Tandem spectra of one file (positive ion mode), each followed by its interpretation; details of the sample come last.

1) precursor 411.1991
[69.0334,0.06]; [85.0284,0.06] (C4H5O2+); [97.0282,0.02] (C5H5O2+); [107.0856,0.01]; [127.0390,0.02] (C6H7O3+); [135.0805,0.01]; [145.1007,0.01]; [151.0753,0.01]; [161.1326,0.01]; [165.0905,0.01]; [175.1487,0.01] (C13H19+); [177.1275,0.01]; [179.0698,0.01]; [185.1321,0.02]; [203.0526,0.02]; [203.1426,0.03] (C14H19O+); [213.1272,0.03]; [231.1379,0.14] (C15H19O2+); [249.1095,0.01]; [249.1479,0.23] (C15H21O3+); [381.1875,0.02]; [411.1982,1.00] (C21H31O8+ (precursor))
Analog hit: 3-[4-[(2S,3R,4S,5S,6R)-3,4,5-trihydroxy-6-(hydroxymethyl)oxan-2-yl]oxyphenyl]prop-2-enoic acid | O=C(O)C=Cc1ccc(OC2OC(CO)C(O)C(O)C2O)cc1 | [M+H]+ | delta +84.0939 | +C6H12. That gives C21H30O8 ([M+H]+). Treat the relationship as a lead only. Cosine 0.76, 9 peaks. RT 5.7 min.

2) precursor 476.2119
[69.0335,0.05] (C4H5O+); [81.0333,0.03]; [85.0282,0.24] (C4H5O2+); [87.0075,0.06] (C3H3O3+); [97.0282,0.06] (C5H5O2+); [99.0439,0.04]; [105.0181,0.15] (C3H5O4+); [109.0282,0.09] (C6H5O2+); [127.0387,0.20] (C6H7O3+); [139.0750,0.04] (C8H11O2+); [145.0492,0.06] (C6H9O4+); [151.0751,1.00] (C9H11O2+); [159.0284,0.05] (C6H7O5+); [165.0907,0.03]; [193.1220,0.33] (C12H17O2+); [203.1059,0.04]; [217.1216,0.06] (C14H17O2+); [221.1167,0.07] (C13H17O3+); [231.0494,0.03]; [235.1324,0.03]; [243.1010,0.04]; [301.1425,0.13] (C18H21O4+)
C21H34NO11+; most likely C21H30O11 as [M+NH4]+. No structure assigned. Class: Organooxygen compounds. RT 5.8 min.

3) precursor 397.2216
[81.0698,0.10] (C6H9+); [85.0283,0.13] (C4H5O2+); [93.0697,0.06] (C7H9+); [95.0854,0.08] (C7H11+); [105.0697,0.07] (C8H9+); [107.0855,0.09] (C8H11+); [111.0802,0.05] (C7H11O+); [119.0854,0.11] (C9H11+); [121.1009,0.06] (C9H13+); [123.0803,0.05] (C8H11O+); [133.1011,0.09] (C10H13+); [147.1165,0.10] (C11H15+); [157.1011,0.07] (C12H13+); [159.1166,0.11] (C12H15+); [161.0958,0.07] (C11H13O+); [173.1321,0.05] (C13H17+); [175.1478,0.10] (C13H19+); [177.1270,0.08] (C12H17O+); [189.1635,0.09] (C14H21+); [199.1477,0.15] (C15H19+); [217.1584,0.28] (C15H21O+); [235.1688,1.00] (C15H23O2+)
C21H33O7+; most likely C21H32O7 as [M+H]+. No structure assigned. RT 5.8 min.

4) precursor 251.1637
[57.0336,0.06] (C3H5O+); [59.0492,0.10] (C3H7O+); [105.0698,0.08] (C8H9+); [119.0849,0.06] (C9H11+); [121.0649,0.09] (C8H9O+); [142.0777,0.08]; [143.0857,0.08]; [145.1012,0.08] (C11H13+); [155.0865,0.11]; [156.0932,0.14] (C12H12+•); [157.1010,0.37] (C12H13+ (loss of C3H10O3)); [159.0808,0.07]; [161.0956,0.04]; [169.1010,0.34] (C13H13+ (loss of C2H10O3)); [173.0957,0.18] (C12H13O+ (loss of C3H10O2)); [175.1115,0.85] (C12H15O+ (loss of C3H8O2)); [182.1091,0.26] (C14H14+•); [187.1113,0.19] (C13H15O+ (loss of C2H8O2)); [197.1323,1.00] (C15H17+ (loss of 3 H2O)); [215.1428,0.85] (C15H19O+ (loss of 2 H2O)); [233.1533,0.93] (C15H21O2+ (loss of H2O)); [251.1659,0.15] (C15H23O3+ (precursor))
Composition C15H23O3+; not identified further. RT 5.9 min.

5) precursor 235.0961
[70.0651,0.04]; [105.0697,0.05]; [107.0854,0.04]; [110.0712,0.07]; [119.0853,0.05]; [120.0805,0.08]; [133.1009,0.03]; [148.0757,0.02]; [151.0751,1.00] (C9H11O2+ (loss of C4H4O2)); [157.1016,0.02]; [159.1168,0.06]; [161.0959,0.05]; [174.0677,0.05]; [175.0753,0.06] (C11H11O2+ (loss of C2H4O2)); [175.1116,0.02]; [177.1275,0.07]; [186.0670,0.02]; [189.0911,0.06] (C12H13O2+ (loss of CH2O2)); [202.0624,0.05]; [217.0856,0.54] (C13H13O3+ (loss of H2O)); [217.1585,0.04]
[M+H]+ of C13H14O4. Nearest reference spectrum 5-(3,4-dimethoxyphenyl)penta-2,4-dienoic acid, COc1ccc(C=CC=CC(=O)O)cc1OC; the fit is partial, so an isomer is as likely. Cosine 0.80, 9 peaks. RT 6.0 min.

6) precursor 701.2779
[179.0548,0.22] (C6H11O6+); [180.0624,0.06] (C7H11NNaO3+); [188.0673,0.08] (C9H11NNaO2+); [321.1202,0.47] (C17H18N2NaO3+); [327.1304,0.19]; [333.1195,0.06]; [345.1414,0.36] (C16H22N2NaO5+); [349.1149,0.06] (C18H18N2NaO4+); [379.1260,0.07] (C19H20N2NaO5+); [442.2100,0.09] (C25H29N3NaO3+); [468.1885,0.36] (C26H27N3NaO4+); [469.1957,0.08] (C25H29N2O7+); [472.1825,0.24] (C25H27N3NaO5+); [486.1990,0.79] (C26H29N3NaO5+); [503.1636,0.07] (C22H28N2NaO10+); [512.1783,0.57] (C27H27N3NaO6+); [513.1869,0.31]; [514.1942,0.13] (C27H29N3NaO6+); [544.2037,0.08] (C28H31N3NaO7+); [609.2268,0.06]; [625.2618,0.24] (C33H38N4NaO7+ (loss of C2H4O3)); [669.2520,1.00] (C34H38N4NaO9+ (loss of CH4O))
C35H42N4NaO10+; most likely C35H42N4O10 as [M+Na]+. No structure assigned. RT 6.0 min.
Chance of each structure for C35H42N4O10 [M+Na]+: Hv-NCC-1, COC(=O)C1C(=O)c2c([nH]c(Cc3[nH]c(C=O)c(C)c3CCO)c2C)C1c1[nH]c(CC2NC(=O)C(C(O)CO)=C2C)c(C)c1CCC(=O)O 40% | other 60%

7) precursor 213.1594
[70.0652,0.03]; [83.0855,0.04]; [88.0756,1.00] (C4H10NO+); [94.0651,0.03]; [95.0682,0.03]; [114.0548,0.07] (C5H8NO2+ (loss of C6H13N)); [119.0604,0.03]; [120.0639,0.03]; [131.0813,0.07] (C5H11N2O2+ (loss of C6H10)); [196.0946,0.02]; [213.1593,0.31] (C11H21N2O2+ (precursor))
C11H21N2O2+; most likely C11H20N2O2 as [M+H]+. No structure assigned. RT 6.1 min.
Chance of each structure for C11H20N2O2 [M+H]+: N-cyclohexylmorpholine-4-carboxamide, O=C(NC1CCCCC1)N1CCOCC1 43% | other 57%

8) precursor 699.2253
[106.0650,1.00] (C7H8N+); [146.0598,0.02]; [160.0424,0.18] (C6H10NO2S+); [163.0862,0.08] (C9H11N2O+); [173.0706,0.04]; [174.0547,0.09] (C10H8NO2+); [189.0689,0.04]; [191.0811,0.07] (C10H11N2O2+); [192.0476,0.07] (C10H10NOS+); [201.0655,0.13]; [213.0657,0.02]; [259.0705,0.08]; [279.1123,0.05]; [287.0847,0.03]; [306.1231,0.03]; [333.0897,0.16]; [350.1164,0.04]
Composition C32H39N6O8S2+; not identified further. Class: Peptidomimetics. RT 6.2 min.

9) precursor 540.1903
[106.0650,1.00] (C7H8N+); [160.0424,0.15] (C6H10NO2S+); [164.0704,0.07] (C9H10NO2+); [173.0710,0.04]; [174.0548,0.04] (C10H8NO2+); [175.1475,0.03]; [191.0815,0.05] (C10H11N2O2+); [192.0648,0.03]; [201.0657,0.10]; [203.0822,0.02]; [231.0767,0.03]; [259.0717,0.06] (C13H11N2O4+); [279.1135,0.03]; [306.1241,0.03]; [333.0909,0.08]; [364.1301,0.06]
C26H30N5O6S+; most likely C26H29N5O6S as [M+H]+. No structure assigned. Class: Peptidomimetics. RT 6.2 min.

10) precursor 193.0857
[105.0698,0.03] (C8H9+ (loss of C3H4O3)); [107.9595,0.02]; [115.0540,0.37] (C9H7+ (loss of C2H6O3)); [123.0438,0.02]; [133.0645,0.06] (C9H9O+ (loss of C2H4O2)); [143.0489,0.45] (C10H7O+ (loss of CH6O2)); [147.0804,0.04] (C10H11O+ (loss of CH2O2)); [151.0750,0.07] (C9H11O2+ (loss of C2H2O)); [160.0517,0.05]; [161.0593,0.17] (C10H9O2+ (loss of CH4O)); [175.0751,0.64] (C11H11O2+ (loss of H2O)); [178.0622,0.01]; [193.0856,1.00] (C11H13O3+ (precursor))
Composition C11H13O3+; not identified further. Class: Cinnamic acids and derivatives. RT 6.2 min.

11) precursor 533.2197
[167.0313,0.05] (C6H8NaO4+); [245.0628,0.26] (C8H14NaO7+); [311.1458,0.21] (C14H24NaO6+); [329.1564,1.00] (C14H26NaO7+); [533.2193,0.54] (C22H38NaO13+ (precursor))
C22H38NaO13+; most likely C22H38O13 as [M+Na]+. No structure assigned. RT 6.3 min.

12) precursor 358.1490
[151.0751,0.96] (C9H11O2+); [177.0907,1.00] (C11H13O2+); [191.1062,0.08] (C12H15O2+); [219.1012,0.28] (C13H15O3+); [237.1116,0.09] (C13H17O4+)
C16H24NO8+; most likely C16H20O8 as [M+NH4]+. No structure assigned. RT 6.3 min.

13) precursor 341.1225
[151.0750,0.94] (C9H11O2+); [177.0906,1.00] (C11H13O2+); [191.1062,0.10] (C12H15O2+); [219.1010,0.14] (C13H15O3+)
Composition C16H21O8+; not identified further. RT 6.3 min.

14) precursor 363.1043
[83.0101,0.04] (C2H4NaO2+); [127.0000,0.72] (C3H4NaO4+); [151.0751,0.68] (C9H11O2+); [159.0024,0.02]; [177.0913,0.27] (C11H13O2+); [186.9072,0.02]; [215.1040,0.42] (C12H16NaO2+); [219.1017,0.02]; [259.0934,0.96] (C13H16NaO4+); [264.7873,0.02]; [277.1043,1.00] (C13H18NaO5+ (loss of C3H2O3)); [319.1148,0.40] (C15H20NaO6+ (loss of CO2)); [363.1042,0.92] (C16H20NaO8+ (precursor))
C16H20NaO8+; most likely C16H20O8 as [M+Na]+. No structure assigned. RT 6.3 min.
Chance of each structure for C16H20O8 [M+Na]+: COc1ccc(CCC(CC(=O)O)OC(=O)CC(=O)O)cc1OC (in silico) 14% | other 86%

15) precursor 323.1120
[151.0751,0.63] (C9H11O2+); [160.0876,0.07]; [177.0908,0.41] (C11H13O2+); [191.1064,0.50] (C12H15O2+); [219.1012,1.00] (C13H15O3+)
Ion formula probably C16H19O7+. RT 6.4 min.

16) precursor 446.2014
[69.0335,0.19] (C4H5O+); [73.0284,0.04] (C3H5O2+); [81.0334,0.10] (C5H5O+); [85.0283,1.00] (C4H5O2+); [87.0076,0.28] (C3H3O3+); [97.0283,0.26] (C5H5O2+); [99.0440,0.16] (C5H7O2+); [105.0181,0.68] (C3H5O4+); [109.0283,0.32] (C6H5O2+); [121.0646,0.70]; [127.0388,0.81] (C6H7O3+); [145.0493,0.27] (C6H9O4+); [147.0284,0.04] (C5H7O5+); [151.0751,0.07]; [159.0285,0.17] (C6H7O5+); [163.0750,0.13] (C10H11O2+); [163.1114,0.20] (C11H15O+); [189.0388,0.05] (C7H9O6+); [205.1214,0.05] (C13H17O2+); [229.0856,0.05]; [231.0496,0.13] (C9H11O7+); [271.1320,0.07]
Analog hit: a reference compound | Cc1cc(OC2OC(COC(=O)CC(=O)O)C(O)C(O)C2O)c(C(C)C)cc1O | [M+NH4]+ | delta +14.0157 | +CH2. Ion C20H32NO10+, neutral C20H28O10. Suggests one more CH2 (methylated form or homolog). The formula is firmer than the structure. RT 6.4 min.

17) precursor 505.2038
[257.1510,0.08] (C15H22NaO2+); [271.0427,0.04] (C9H12NaO8+); [401.1907,0.02]; [419.2034,0.34] (C21H32NaO7+ (loss of C3H2O3)); [443.2026,0.07] (C23H32NaO7+ (loss of CH2O3)); [461.2136,1.00] (C23H34NaO8+ (loss of CO2)); [505.2038,0.58] (C24H34NaO10+ (precursor))
C24H34NaO10+; most likely C24H34O10 as [M+Na]+. No structure assigned. Class: Prenol lipids. RT 6.4 min.

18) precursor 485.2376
[69.0336,0.04] (C4H5O+); [85.0284,0.11] (C4H5O2+); [95.0855,0.04]; [105.0182,0.11] (C3H5O4+); [107.0851,0.04]; [109.0280,0.05] (C6H5O2+); [109.1009,0.06] (C8H13+); [111.0803,0.04] (C7H11O+); [119.0855,0.03]; [121.1011,0.05] (C9H13+); [123.0804,0.08] (C8H11O+); [123.1169,0.03]; [127.0389,0.10] (C6H7O3+); [135.1167,0.05] (C10H15+); [145.1010,0.02]; [159.1169,0.07] (C12H15+); [161.1322,0.06] (C12H17+); [189.1639,0.05] (C14H21+); [191.1788,0.05] (C14H23+); [201.1632,0.16] (C15H21+); [219.1738,0.47] (C15H23O+); [237.1844,1.00] (C15H25O2+)
Composition C24H37O10+; not identified further. RT 6.6 min.

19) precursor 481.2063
[69.0335,0.11] (C4H5O+); [81.0334,0.07] (C5H5O+); [85.0283,0.38] (C4H5O2+); [87.0077,0.06] (C3H3O3+); [97.0283,0.09] (C5H5O2+); [99.0440,0.06] (C5H7O2+); [105.0181,0.11] (C3H5O4+); [107.0854,0.08] (C8H11+); [109.0283,0.17] (C6H5O2+); [121.0647,0.23] (C8H9O+); [127.0388,0.35] (C6H7O3+); [131.0853,0.16] (C10H11+); [135.0804,0.09] (C9H11O+); [145.0499,0.06] (C6H9O4+); [145.1013,0.06] (C11H13+); [149.0958,0.06] (C10H13O+); [159.0285,0.14] (C6H7O5+); [159.0803,0.14] (C11H11O+); [173.0958,0.19] (C12H13O+); [175.1115,0.07] (C12H15O+); [215.1428,0.23] (C15H19O+); [233.1532,1.00] (C15H21O2+)
Composition C24H33O10+; not identified further. Class: Prenol lipids. RT 6.6 min.

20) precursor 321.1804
[86.0963,0.72] (C5H12N+); [120.0806,1.00] (C8H10N+); [128.1068,0.80] (C7H14NO+); [149.0595,0.04] (C9H9O2+); [156.1016,0.07] (C8H14NO2+); [166.0860,0.55] (C9H12NO2+)
C17H25N2O4+; most likely C17H24N2O4 as [M+H]+. No structure assigned. Class: Carboxylic acids and derivatives. RT 6.7 min.
Chance of each structure for C17H24N2O4 [M+H]+: CC(=O)NC(CC(C)C)C(=O)NC(Cc1ccccc1)C(=O)O 20% | CCC(C)C(NC(C)=O)C(=O)NC(Cc1ccccc1)C(=O)O (in silico) 16% | other 64%

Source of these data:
Species: Nicotiana benthamiana
MS platform: Q Exactive
Genotype: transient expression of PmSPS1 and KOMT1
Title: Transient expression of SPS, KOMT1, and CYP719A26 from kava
